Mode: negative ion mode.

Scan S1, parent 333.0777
59.0127/250, 93.0335/430, 217.0664/320 "C16H9O-", 221.0605/460 "C15H9O2-", 229.0659/160, 230.0740/260, 245.0615/390 "C17H9O2- loss of C3H4O3", 247.0766/460 "C17H11O2- loss of C3H2O3", 257.0609/560, 258.0687/1060 "C18H10O2-•", 259.0741/170, 261.0556/350 "C17H9O3- loss of C3H4O2", 273.0563/7612, 274.0635/3701 "C18H10O3-•", 275.0682/360, 291.0669/240, 301.0504/790, 333.0775/10000 "C20H13O5- (precursor)"
Call: The ion is C20H13O5-. CE 27.5.

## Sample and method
Organism listed for the study: Musa balbisiana
Mass spectrometer: Q Exactive
Title: Reference metabolome of Musa balbisiana, several tissues, redundant spectra removed
